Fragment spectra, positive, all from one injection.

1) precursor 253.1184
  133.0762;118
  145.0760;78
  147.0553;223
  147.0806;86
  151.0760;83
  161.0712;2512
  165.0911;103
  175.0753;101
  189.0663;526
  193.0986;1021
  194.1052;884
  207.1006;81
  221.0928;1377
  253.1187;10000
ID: Ion C12H17N2O4+, likely [M+H]+ of C12H16N2O4; structure open. RT 5.6 min.
Annotated peaks: 133.0762 C8H9N2+; 147.0553 C8H7N2O+; 161.0712 C9H9N2O+ (C3H8O3 lost); 165.0911 C10H13O2+ (C2H4N2O2 lost); 175.0753 C11H11O2+ (CH6N2O2 lost); 189.0663 C10H9N2O2+ (C2H8O2 lost); 193.0986 C10H13N2O2+ (C2H4O2 lost); 194.1052 C10H14N2O2+•; 221.0928 C11H13N2O3+ (CH4O lost); 253.1187 C12H17N2O4+ (precursor)

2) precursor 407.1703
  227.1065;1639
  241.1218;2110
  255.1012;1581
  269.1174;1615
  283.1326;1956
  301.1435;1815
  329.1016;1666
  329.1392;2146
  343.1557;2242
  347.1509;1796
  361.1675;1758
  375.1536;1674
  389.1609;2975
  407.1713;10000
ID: Ion C21H27O8+, likely [M+H]+ of C21H26O8; structure open. RT 5.7 min.
Chance of each structure for C21H26O8 [M+H]+: Ailantinol A, COC(=O)C(C)C1CC(=O)OC2CC3C(C)=CC(=O)C(O)C3(C)C3C(=O)OCC213: 13%; not listed: 87%
Annotated peaks: 227.1065 C15H15O2+; 269.1174 C17H17O3+; 301.1435 C18H21O4+; 329.1392 C19H21O5+ (C2H6O3 lost); 343.1557 C20H23O5+ (CH2O2 + H2O lost); 347.1509 C19H23O6+ (C2H4O2 lost); 389.1609 C21H25O7+ (H2O lost); 407.1713 C21H27O8+ (precursor)

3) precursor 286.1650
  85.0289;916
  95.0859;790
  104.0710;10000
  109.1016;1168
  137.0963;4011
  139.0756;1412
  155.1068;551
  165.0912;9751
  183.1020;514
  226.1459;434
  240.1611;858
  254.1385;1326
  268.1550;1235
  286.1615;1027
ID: Composition C14H24NO5+; not identified further. RT 5.7 min.
Annotated peaks: 85.0289 C4H5O2+; 95.0859 C7H11+; 104.0710 C4H10NO2+; 109.1016 C8H13+; 137.0963 C9H13O+; 139.0756 C8H11O2+; 155.1068 C9H15O2+; 165.0912 C10H13O2+; 183.1020 C10H15O3+; 240.1611 C13H22NO3+ (CH2O2 lost); 268.1550 C14H22NO4+ (H2O lost)

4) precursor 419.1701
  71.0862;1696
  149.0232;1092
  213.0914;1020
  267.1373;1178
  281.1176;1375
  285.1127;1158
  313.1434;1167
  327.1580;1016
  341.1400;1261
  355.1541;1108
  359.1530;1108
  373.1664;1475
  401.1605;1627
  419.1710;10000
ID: Composition C22H27O8+; not identified further. RT 5.8 min.
Annotated peaks: 71.0862 C5H11+; 149.0232 C8H5O3+; 213.0914 C14H13O2+; 281.1176 C18H17O3+; 285.1127 C17H17O4+; 341.1400 C20H21O5+ (C2H6O3 lost); 373.1664 C21H25O6+ (CH2O2 lost); 401.1605 C22H25O7+ (H2O lost); 419.1710 C22H27O8+ (precursor)

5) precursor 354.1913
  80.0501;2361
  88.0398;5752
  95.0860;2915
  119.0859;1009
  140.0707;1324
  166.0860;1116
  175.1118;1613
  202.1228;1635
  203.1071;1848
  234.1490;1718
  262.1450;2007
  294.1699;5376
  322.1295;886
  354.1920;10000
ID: Ion C18H28NO6+, likely [M+H]+ of C18H27NO6; structure open. RT 5.8 min.
Chance of each structure for C18H27NO6 [M+H]+: COC(=O)CC1C(C(C)=CC=CC(C)C(=O)OC)CNC1C(=O)OC (in silico): 14%; not listed: 86%
Annotated peaks: 80.0501 C5H6N+; 88.0398 C3H6NO2+; 95.0860 C7H11+; 119.0859 C9H11+; 140.0707 C7H10NO2+; 166.0860 C9H12NO2+; 175.1118 C12H15O+; 202.1228 C13H16NO+; 203.1071 C13H15O2+; 234.1490 C14H20NO2+; 262.1450 C15H20NO3+ (C3H8O3 lost); 354.1920 C18H28NO6+ (precursor)

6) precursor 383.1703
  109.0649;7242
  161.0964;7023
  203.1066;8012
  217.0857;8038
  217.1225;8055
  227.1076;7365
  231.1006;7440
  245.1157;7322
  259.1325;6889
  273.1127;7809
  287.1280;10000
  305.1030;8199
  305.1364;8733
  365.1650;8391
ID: Ion C19H27O8+, likely [M+H]+ of C19H26O8; structure open. RT 6.0 min.
Annotated peaks: 109.0649 C7H9O+; 161.0964 C11H13O+; 203.1066 C13H15O2+; 217.0857 C13H13O3+; 217.1225 C14H17O2+; 273.1127 C16H17O4+; 287.1280 C17H19O4+ (C2H8O4 lost); 305.1030 C16H17O6+ (C3H10O2 lost)

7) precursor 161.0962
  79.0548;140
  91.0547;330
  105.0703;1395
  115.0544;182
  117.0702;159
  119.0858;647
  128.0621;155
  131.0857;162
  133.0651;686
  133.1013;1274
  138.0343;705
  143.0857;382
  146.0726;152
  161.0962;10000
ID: Composition C11H13O+; not identified further. RT 6.1 min.
Annotated peaks: 79.0548 C6H7+ (C5H6O lost); 91.0547 C7H7+ (C4H6O lost); 105.0703 C8H9+ (C3H4O lost); 115.0544 C9H7+ (C2H6O lost); 117.0702 C9H9+ (C2H4O lost); 119.0858 C9H11+ (C2H2O lost); 128.0621 C10H8+•; 131.0857 C10H11+ (CH2O lost); 133.0651 C9H9O+ (C2H4 lost); 133.1013 C10H13+ (CO lost); 143.0857 C11H11+ (H2O lost); 146.0726 C10H10O+•; 161.0962 C11H13O+ (precursor)

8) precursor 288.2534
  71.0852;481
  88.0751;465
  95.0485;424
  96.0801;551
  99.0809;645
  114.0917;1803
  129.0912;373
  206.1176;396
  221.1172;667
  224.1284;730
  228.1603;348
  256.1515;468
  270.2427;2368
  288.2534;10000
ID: Composition C16H34NO3+; not identified further. RT 6.1 min.
Annotated peaks: 71.0852 C5H11+; 95.0485 C6H7O+; 99.0809 C6H11O+; 129.0912 C7H13O2+; 270.2427 C16H32NO2+ (H2O lost); 288.2534 C16H34NO3+ (precursor)

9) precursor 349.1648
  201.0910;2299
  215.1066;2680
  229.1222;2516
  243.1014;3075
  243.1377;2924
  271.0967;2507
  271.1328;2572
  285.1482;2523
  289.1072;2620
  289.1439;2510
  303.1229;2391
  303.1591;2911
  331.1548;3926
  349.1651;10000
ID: Composition C19H25O6+; not identified further. RT 6.1 min.
Annotated peaks: 201.0910 C13H13O2+; 215.1066 C14H15O2+; 229.1222 C15H17O2+; 271.0967 C16H15O4+ (C3H10O2 lost); 271.1328 C17H19O3+ (C2H6O3 lost); 289.1072 C16H17O5+ (C3H8O lost); 289.1439 C17H21O4+ (C2H4O2 lost); 303.1229 C17H19O5+ (C2H6O lost); 331.1548 C19H23O5+ (H2O lost); 349.1651 C19H25O6+ (precursor)

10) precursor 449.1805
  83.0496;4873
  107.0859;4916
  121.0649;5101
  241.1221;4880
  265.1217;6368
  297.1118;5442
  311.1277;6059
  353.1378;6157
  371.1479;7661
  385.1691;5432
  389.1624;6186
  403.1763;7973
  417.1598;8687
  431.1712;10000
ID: Composition C23H29O9+; not identified further. RT 6.1 min.
Annotated peaks: 83.0496 C5H7O+; 107.0859 C8H11+; 121.0649 C8H9O+; 403.1763 C22H27O7+ (CH2O2 lost); 431.1712 C23H27O8+ (H2O lost)

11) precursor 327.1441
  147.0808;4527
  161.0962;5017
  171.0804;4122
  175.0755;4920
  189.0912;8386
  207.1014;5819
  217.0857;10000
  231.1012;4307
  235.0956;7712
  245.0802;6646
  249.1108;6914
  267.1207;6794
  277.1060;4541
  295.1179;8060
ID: Ion C16H23O7+, likely [M+H]+ of C16H22O7; structure open. RT 6.2 min.
Annotated peaks: 147.0808 C10H11O+; 161.0962 C11H13O+; 171.0804 C12H11O+; 175.0755 C11H11O2+; 189.0912 C12H13O2+; 207.1014 C12H15O3+; 217.0857 C13H13O3+; 295.1179 C15H19O6+ (CH4O lost)

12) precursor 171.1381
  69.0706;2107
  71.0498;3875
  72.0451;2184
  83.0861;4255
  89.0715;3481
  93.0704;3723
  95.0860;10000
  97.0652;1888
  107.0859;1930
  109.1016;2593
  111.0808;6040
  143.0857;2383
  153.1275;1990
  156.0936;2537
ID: Composition C10H19O2+; not identified further. RT 6.4 min.
Annotated peaks: 69.0706 C5H9+; 71.0498 C4H7O+; 83.0861 C6H11+ (C4H8O2 lost); 93.0704 C7H9+ (C3H10O2 lost); 95.0860 C7H11+ (C3H8O2 lost); 97.0652 C6H9O+ (C4H10O lost); 107.0859 C8H11+ (C2H8O2 lost); 109.1016 C8H13+ (C2H6O2 lost); 111.0808 C7H11O+ (C3H8O lost); 153.1275 C10H17O+ (H2O lost)

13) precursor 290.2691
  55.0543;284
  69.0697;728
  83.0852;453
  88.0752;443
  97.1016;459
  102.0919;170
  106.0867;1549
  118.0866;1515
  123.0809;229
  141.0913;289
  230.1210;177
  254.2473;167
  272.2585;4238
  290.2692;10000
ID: Composition C16H36NO3+; not identified further. RT 6.5 min.
Annotated peaks: 55.0543 C4H7+; 69.0697 C5H9+; 83.0852 C6H11+; 88.0752 C4H10NO+; 97.1016 C7H13+; 102.0919 C5H12NO+; 106.0867 C4H12NO2+; 118.0866 C5H12NO2+; 123.0809 C8H11O+; 141.0913 C8H13O2+; 272.2585 C16H34NO2+ (H2O lost); 290.2692 C16H36NO3+ (precursor)

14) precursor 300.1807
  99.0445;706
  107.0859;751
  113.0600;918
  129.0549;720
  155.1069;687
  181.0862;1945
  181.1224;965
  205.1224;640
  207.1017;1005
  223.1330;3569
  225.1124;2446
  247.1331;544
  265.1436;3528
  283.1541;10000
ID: Ion C15H26NO5+, likely [M+NH4]+ of C15H22O5; structure open. RT 6.5 min.
Annotated peaks: 99.0445 C5H7O2+; 107.0859 C8H11+; 113.0600 C6H9O2+; 129.0549 C6H9O3+; 155.1069 C9H15O2+; 181.0862 C10H13O3+; 181.1224 C11H17O2+; 205.1224 C13H17O2+ (C2H9NO3 lost); 207.1017 C12H15O3+ (C3H11NO2 lost); 223.1330 C13H19O3+ (C2H7NO2 lost); 225.1124 C12H17O4+ (C3H9NO lost); 247.1331 C15H19O3+ (2 H2O + NH3 lost); 265.1436 C15H21O4+ (H2O + NH3 lost); 283.1541 C15H23O5+ (NH3 lost)

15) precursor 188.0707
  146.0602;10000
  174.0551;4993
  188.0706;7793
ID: Composition C11H10NO2+; not identified further. RT 6.5 min.
Annotated peaks: 146.0602 C9H8NO+ (C2H2O lost); 174.0551 C10H8NO2+ (CH2 lost); 188.0706 C11H10NO2+ (precursor)

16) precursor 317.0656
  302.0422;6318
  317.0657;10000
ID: Composition C16H13O7+; not identified further. Class: Flavonoids. RT 6.6 min.
Annotated peaks: 302.0422 C15H10O7+•; 317.0657 C16H13O7+ (precursor)

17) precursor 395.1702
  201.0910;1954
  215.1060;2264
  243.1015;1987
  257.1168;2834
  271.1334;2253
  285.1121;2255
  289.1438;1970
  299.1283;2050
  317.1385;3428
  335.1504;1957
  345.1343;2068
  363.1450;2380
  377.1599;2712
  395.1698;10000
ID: Ion C20H27O8+, likely [M+H]+ of C20H26O8; structure open. RT 6.6 min.
Annotated peaks: 201.0910 C13H13O2+; 243.1015 C15H15O3+; 271.1334 C17H19O3+; 285.1121 C17H17O4+; 289.1438 C17H21O4+; 299.1283 C18H19O4+ (C2H8O4 lost); 317.1385 C18H21O5+ (C2H6O3 lost); 335.1504 C18H23O6+ (C2H4O2 lost); 345.1343 C19H21O6+ (CH6O2 lost); 363.1450 C19H23O7+ (CH4O lost); 377.1599 C20H25O7+ (H2O lost); 395.1698 C20H27O8+ (precursor)

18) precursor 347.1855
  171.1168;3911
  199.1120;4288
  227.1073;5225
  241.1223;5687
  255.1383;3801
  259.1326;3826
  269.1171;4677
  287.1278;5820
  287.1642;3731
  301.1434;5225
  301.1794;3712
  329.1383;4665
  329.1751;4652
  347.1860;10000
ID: Composition C20H27O5+; not identified further. RT 6.7 min.
Annotated peaks: 171.1168 C13H15+; 199.1120 C14H15O+; 227.1073 C15H15O2+; 241.1223 C16H17O2+; 255.1383 C17H19O2+ (C3H8O3 lost); 287.1278 C17H19O4+ (C3H8O lost); 287.1642 C18H23O3+ (C2H4O2 lost); 329.1751 C20H25O4+ (H2O lost); 347.1860 C20H27O5+ (precursor)

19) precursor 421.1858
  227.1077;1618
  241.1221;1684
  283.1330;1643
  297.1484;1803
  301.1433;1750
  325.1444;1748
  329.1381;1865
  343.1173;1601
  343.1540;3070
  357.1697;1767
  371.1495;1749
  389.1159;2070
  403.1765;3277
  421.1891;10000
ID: Ion C22H29O8+, likely [M+H]+ of C22H28O8; structure open. RT 6.7 min.
Chance of each structure for C22H28O8 [M+H]+: COC1=C(OC)C(=O)C2(C)C(C1)CC1OC(=O)CC3C(CO)=C(OC)C(=O)C2C13C: 15%; not listed: 85%
Annotated peaks: 227.1077 C15H15O2+; 283.1330 C18H19O3+; 325.1444 C20H21O4+ (C2H8O4 lost); 371.1495 C21H23O6+ (CH6O2 lost); 403.1765 C22H27O7+ (H2O lost); 421.1891 C22H29O8+ (precursor)

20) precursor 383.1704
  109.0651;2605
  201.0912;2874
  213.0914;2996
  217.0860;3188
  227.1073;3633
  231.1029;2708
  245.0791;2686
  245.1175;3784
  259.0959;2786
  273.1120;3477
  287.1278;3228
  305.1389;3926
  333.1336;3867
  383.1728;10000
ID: Ion C19H27O8+, likely [M+H]+ of C19H26O8; structure open. RT 6.8 min.
Annotated peaks: 109.0651 C7H9O+; 201.0912 C13H13O2+; 217.0860 C13H13O3+; 231.1029 C14H15O3+; 245.1175 C15H17O3+; 287.1278 C17H19O4+ (C2H8O4 lost); 305.1389 C17H21O5+ (C2H6O3 lost); 333.1336 C18H21O6+ (CH6O2 lost); 383.1728 C19H27O8+ (precursor)

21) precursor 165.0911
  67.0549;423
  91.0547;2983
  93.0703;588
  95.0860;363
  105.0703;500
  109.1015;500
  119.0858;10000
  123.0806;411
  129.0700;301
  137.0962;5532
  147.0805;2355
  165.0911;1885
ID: Composition C10H13O2+; not identified further. RT 6.8 min.
Annotated peaks: 67.0549 C5H7+ (C5H6O2 lost); 91.0547 C7H7+ (C3H6O2 lost); 93.0703 C7H9+ (C3H4O2 lost); 105.0703 C8H9+ (C2H4O2 lost); 109.1015 C8H13+ (C2O2 lost); 119.0858 C9H11+ (CH2O2 lost); 123.0806 C8H11O+ (C2H2O lost); 137.0962 C9H13O+ (CO lost); 147.0805 C10H11O+ (H2O lost); 165.0911 C10H13O2+ (precursor)

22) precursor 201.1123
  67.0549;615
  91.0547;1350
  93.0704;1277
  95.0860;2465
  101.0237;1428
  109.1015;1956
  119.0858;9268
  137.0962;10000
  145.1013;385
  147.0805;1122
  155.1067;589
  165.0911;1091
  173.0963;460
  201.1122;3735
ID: Level 3: related to the [M+H]+ ion of Hydroxysebacic acid, O=C(O)CCCCCCC(O)CC(=O)O, with -H2O (-18.0106 Da). Ion formula C10H17O4+. Likely change: water lost: an anhydro form, or an in-source dehydration ion of the same compound. The link is tentative. RT 6.8 min.
Annotated peaks: 67.0549 C5H7+; 91.0547 C7H7+; 93.0704 C7H9+; 95.0860 C7H11+; 101.0237 C4H5O3+; 109.1015 C8H13+ (C2H4O4 lost); 119.0858 C9H11+ (CH6O4 lost); 137.0962 C9H13O+ (CH2O2 + H2O lost); 147.0805 C10H11O+ (3 H2O lost); 155.1067 C9H15O2+ (CH2O2 lost); 165.0911 C10H13O2+ (2 H2O lost); 201.1122 C10H17O4+ (precursor)

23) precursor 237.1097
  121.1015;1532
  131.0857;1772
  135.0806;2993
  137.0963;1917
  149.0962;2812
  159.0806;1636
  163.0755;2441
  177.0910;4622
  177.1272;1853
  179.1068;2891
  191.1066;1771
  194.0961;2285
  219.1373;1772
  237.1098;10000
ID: Ion C11H18NaO4+, likely [M+Na]+ of C11H18O4; structure open. This ion alone may not settle the call. RT 6.9 min.
Annotated peaks: 121.1015 C9H13+; 131.0857 C10H11+; 135.0806 C9H11O+; 137.0963 C9H13O+; 149.0962 C10H13O+ (CH5NaO3 lost); 159.0806 C11H11O+ (H7NaO3 lost); 163.0755 C10H11O2+ (CH7NaO2 lost); 177.0910 C11H13O2+ (H5NaO2 lost); 179.1068 C11H15O2+ (H3NaO2 lost); 237.1098 C11H18NaO4+ (precursor)

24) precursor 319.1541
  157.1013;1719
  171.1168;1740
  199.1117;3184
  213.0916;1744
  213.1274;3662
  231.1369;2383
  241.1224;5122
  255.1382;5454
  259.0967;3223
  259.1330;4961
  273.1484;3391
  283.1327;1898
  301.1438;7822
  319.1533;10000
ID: Composition C18H23O5+; not identified further. RT 6.9 min.
Annotated peaks: 157.1013 C12H13+; 171.1168 C13H15+; 199.1117 C14H15O+; 213.0916 C14H13O2+; 213.1274 C15H17O+; 241.1224 C16H17O2+ (C2H6O3 lost); 255.1382 C17H19O2+ (CH2O2 + H2O lost); 259.0967 C15H15O4+ (C3H8O lost); 259.1330 C16H19O3+ (C2H4O2 lost); 301.1438 C18H21O4+ (H2O lost); 319.1533 C18H23O5+ (precursor)

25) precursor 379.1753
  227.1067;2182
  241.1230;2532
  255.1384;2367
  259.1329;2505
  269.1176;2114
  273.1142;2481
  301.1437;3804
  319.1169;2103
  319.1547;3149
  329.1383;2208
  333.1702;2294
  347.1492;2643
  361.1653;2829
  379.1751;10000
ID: Ion C20H27O7+, likely [M+H]+ of C20H26O7; structure open. RT 6.9 min.
Annotated peaks: 227.1067 C15H15O2+; 241.1230 C16H17O2+; 255.1384 C17H19O2+; 259.1329 C16H19O3+; 269.1176 C17H17O3+; 301.1437 C18H21O4+ (C2H6O3 lost); 319.1547 C18H23O5+ (C2H4O2 lost); 333.1702 C19H25O5+ (CH2O2 lost); 347.1492 C19H23O6+ (CH4O lost); 361.1653 C20H25O6+ (H2O lost); 379.1751 C20H27O7+ (precursor)

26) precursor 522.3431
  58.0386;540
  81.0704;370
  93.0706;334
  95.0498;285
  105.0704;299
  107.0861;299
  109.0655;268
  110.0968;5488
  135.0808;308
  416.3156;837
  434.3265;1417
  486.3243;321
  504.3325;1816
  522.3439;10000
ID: Composition C29H48NO7+; not identified further. RT 6.9 min.
Annotated peaks: 81.0704 C6H9+; 93.0706 C7H9+; 95.0498 C6H7O+; 105.0704 C8H9+; 107.0861 C8H11+; 109.0655 C7H9O+; 110.0968 C7H12N+; 135.0808 C9H11O+; 486.3243 C29H44NO5+ (2 H2O lost); 504.3325 C29H46NO6+ (H2O lost); 522.3439 C29H48NO7+ (precursor)

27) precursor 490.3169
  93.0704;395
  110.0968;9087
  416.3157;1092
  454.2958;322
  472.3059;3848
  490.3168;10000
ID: Composition C28H44NO6+; not identified further. RT 7.0 min.
Chance of each structure for C28H43NO6 [M+H]+: Borrelidin, CC1CC(C)CC(C)C(O)C(C#N)=CC=CCC(C2CCCC2C(=O)O)OC(=O)CC(O)C(C)C1: 14%; not listed: 86%
Annotated peaks: 93.0704 C7H9+; 110.0968 C7H12N+; 490.3168 C28H44NO6+ (precursor)

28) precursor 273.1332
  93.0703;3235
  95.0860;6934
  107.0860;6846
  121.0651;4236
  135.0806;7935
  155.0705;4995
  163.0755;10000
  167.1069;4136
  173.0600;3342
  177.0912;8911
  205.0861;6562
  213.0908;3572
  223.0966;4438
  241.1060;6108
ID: Ion C13H21O6+, likely [M+H]+ of C13H20O6; structure open. RT 7.0 min.
Annotated peaks: 93.0703 C7H9+; 95.0860 C7H11+; 107.0860 C8H11+; 121.0651 C8H9O+; 135.0806 C9H11O+; 155.0705 C8H11O3+; 163.0755 C10H11O2+; 167.1069 C10H15O2+; 173.0600 C11H9O2+; 177.0912 C11H13O2+ (C2H8O4 lost); 205.0861 C12H13O3+ (CH8O3 lost); 223.0966 C12H15O4+ (CH6O2 lost)

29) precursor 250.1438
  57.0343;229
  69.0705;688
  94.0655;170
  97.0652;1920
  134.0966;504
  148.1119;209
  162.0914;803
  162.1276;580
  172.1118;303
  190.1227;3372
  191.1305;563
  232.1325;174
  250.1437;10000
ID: Composition C14H20NO3+; not identified further. RT 7.1 min.
Annotated peaks: 57.0343 C3H5O+; 69.0705 C5H9+; 94.0655 C6H8N+; 97.0652 C6H9O+; 134.0966 C9H12N+; 148.1119 C10H14N+; 162.0914 C10H12NO+ (C4H8O2 lost); 162.1276 C11H16N+ (C3H4O3 lost); 172.1118 C12H14N+ (C2H6O3 lost); 190.1227 C12H16NO+ (C2H4O2 lost); 191.1305 C12H17NO+•; 250.1437 C14H20NO3+ (precursor)

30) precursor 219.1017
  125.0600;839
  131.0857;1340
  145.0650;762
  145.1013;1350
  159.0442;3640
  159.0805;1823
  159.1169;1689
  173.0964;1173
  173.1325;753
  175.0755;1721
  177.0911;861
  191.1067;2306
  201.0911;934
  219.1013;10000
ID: Composition C13H15O3+; not identified further. RT 7.2 min.
Annotated peaks: 125.0600 C7H9O2+ (C6H6O lost); 131.0857 C10H11+ (C3H4O3 lost); 145.0650 C10H9O+ (C3H6O2 lost); 145.1013 C11H13+ (C2H2O3 lost); 159.0442 C10H7O2+ (C3H8O lost); 159.0805 C11H11O+ (C2H4O2 lost); 173.0964 C12H13O+ (CH2O2 lost); 175.0755 C11H11O2+ (C2H4O lost); 177.0911 C11H13O2+ (C2H2O lost); 191.1067 C12H15O2+ (CO lost); 201.0911 C13H13O2+ (H2O lost); 219.1013 C13H15O3+ (precursor)

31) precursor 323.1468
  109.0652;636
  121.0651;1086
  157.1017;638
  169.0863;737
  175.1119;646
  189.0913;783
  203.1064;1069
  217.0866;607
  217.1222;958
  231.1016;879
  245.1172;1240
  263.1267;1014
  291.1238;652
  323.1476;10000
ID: Composition C15H24NaO6+; not identified further. This ion alone may not settle the call. RT 7.2 min.
Annotated peaks: 109.0652 C7H9O+; 121.0651 C8H9O+; 157.1017 C12H13+; 169.0863 C9H13O3+; 175.1119 C12H15O+; 189.0913 C12H13O2+; 203.1064 C13H15O2+; 217.0866 C13H13O3+; 217.1222 C14H17O2+; 231.1016 C14H15O3+ (CH9NaO3 lost); 245.1172 C15H17O3+ (H7NaO3 lost); 263.1267 C13H20NaO4+ (C2H4O2 lost); 323.1476 C15H24NaO6+ (precursor)

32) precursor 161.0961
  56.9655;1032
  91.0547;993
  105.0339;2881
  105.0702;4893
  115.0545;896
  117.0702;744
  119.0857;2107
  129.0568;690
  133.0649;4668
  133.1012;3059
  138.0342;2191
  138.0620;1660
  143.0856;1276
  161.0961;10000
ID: Composition C11H13O+; not identified further. RT 7.3 min.
Annotated peaks: 91.0547 C7H7+ (C4H6O lost); 105.0339 C7H5O+ (C4H8 lost); 105.0702 C8H9+ (C3H4O lost); 115.0545 C9H7+ (C2H6O lost); 117.0702 C9H9+ (C2H4O lost); 119.0857 C9H11+ (C2H2O lost); 133.0649 C9H9O+ (C2H4 lost); 133.1012 C10H13+ (CO lost); 143.0856 C11H11+ (H2O lost); 161.0961 C11H13O+ (precursor)

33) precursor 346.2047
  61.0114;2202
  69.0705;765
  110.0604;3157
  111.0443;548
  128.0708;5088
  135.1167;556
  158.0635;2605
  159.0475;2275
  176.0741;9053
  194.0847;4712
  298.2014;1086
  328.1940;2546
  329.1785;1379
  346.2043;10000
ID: Tentative composition C17H32NO4S+. RT 7.4 min.
Annotated peaks: 61.0114 C2H5S+; 69.0705 C5H9+; 110.0604 C6H8NO+; 111.0443 C6H7O2+; 128.0708 C6H10NO2+; 135.1167 C10H15+; 158.0635 C7H12NOS+; 159.0475 C7H11O2S+; 176.0741 C7H14NO2S+; 194.0847 C7H16NO3S+; 298.2014 C16H28NO4+ (CH4S lost); 329.1785 C17H29O4S+ (NH3 lost); 346.2043 C17H32NO4S+ (precursor)

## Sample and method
Source given for the study: environmental samples
Preparation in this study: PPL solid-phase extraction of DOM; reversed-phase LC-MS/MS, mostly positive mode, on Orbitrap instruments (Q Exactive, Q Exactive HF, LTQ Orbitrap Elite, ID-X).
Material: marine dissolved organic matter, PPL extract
Method: laboratory 7
Extract: PPL solid-phase extraction
Data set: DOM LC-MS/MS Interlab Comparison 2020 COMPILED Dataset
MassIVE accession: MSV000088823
